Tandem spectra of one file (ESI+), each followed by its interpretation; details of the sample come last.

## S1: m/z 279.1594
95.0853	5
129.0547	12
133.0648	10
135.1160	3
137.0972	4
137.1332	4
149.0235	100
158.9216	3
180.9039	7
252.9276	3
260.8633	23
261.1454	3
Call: C16H23O4+; most likely C16H22O4 as [M+H]+. No structure assigned. (p = 0.97). It comes off at 228 s.
Ranked candidates for C16H22O4 [M+H]+: Dibutyl phthalate, CCCCOC(=O)c1ccccc1C(=O)OCCCC 0.23 | Diisobutyl phthalate, CC(C)COC(=O)c1ccccc1C(=O)OCC(C)C 0.05 | Di-tert-butyl phthalate, CC(C)(C)OC(=O)c1ccccc1C(=O)OC(C)(C)C 0.03 | none of these 0.69

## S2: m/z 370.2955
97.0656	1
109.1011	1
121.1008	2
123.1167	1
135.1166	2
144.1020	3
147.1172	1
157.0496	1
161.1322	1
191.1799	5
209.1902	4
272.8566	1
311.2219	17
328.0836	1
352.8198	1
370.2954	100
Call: The ion is C21H40NO4+. Class: Fatty Acyls. (p = 1.00). It comes off at 312 s.

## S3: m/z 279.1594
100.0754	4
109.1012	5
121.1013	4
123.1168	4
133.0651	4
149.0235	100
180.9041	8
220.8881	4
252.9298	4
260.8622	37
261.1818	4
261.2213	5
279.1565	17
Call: C16H23O4+; most likely C16H22O4 as [M+H]+. No structure assigned. Class: Benzene and substituted derivatives. (p = 0.97). It comes off at 202 s.
Ranked candidates for C16H22O4 [M+H]+: Dibutyl phthalate, CCCCOC(=O)c1ccccc1C(=O)OCCCC 0.30 | Diisobutyl phthalate, CC(C)COC(=O)c1ccccc1C(=O)OCC(C)C 0.06 | Octyl hydrogen phthalate, CCCCCCCCOC(=O)c1ccccc1C(=O)O 0.03 | none of these 0.61

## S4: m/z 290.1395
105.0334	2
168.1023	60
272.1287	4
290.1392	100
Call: Putatively Benzoylecgonine (C16H19NO4, [M+H]+): CN1C2CCC1C(C(=O)O)C(OC(=O)c1ccccc1)C2. (Benzenoids / Benzene and substituted derivatives). It comes off at 170 s.

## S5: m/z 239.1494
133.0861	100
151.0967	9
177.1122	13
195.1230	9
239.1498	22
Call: C10H22O6, seen as [M+H]+; assigned to pentaethylene glycol, OCCOCCOCCOCCOCCO. Class: Organooxygen compounds. (p = 0.93). It comes off at 154 s.
Ranked candidates for C10H22O6 [M+H]+: pentaethylene glycol, OCCOCCOCCOCCOCCO 0.93 | none of these 0.07

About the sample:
Instrument: LTQ Velos ETD
Method: LC-MS/MS lipidomics positive mode
Run type: pooled QC
Project: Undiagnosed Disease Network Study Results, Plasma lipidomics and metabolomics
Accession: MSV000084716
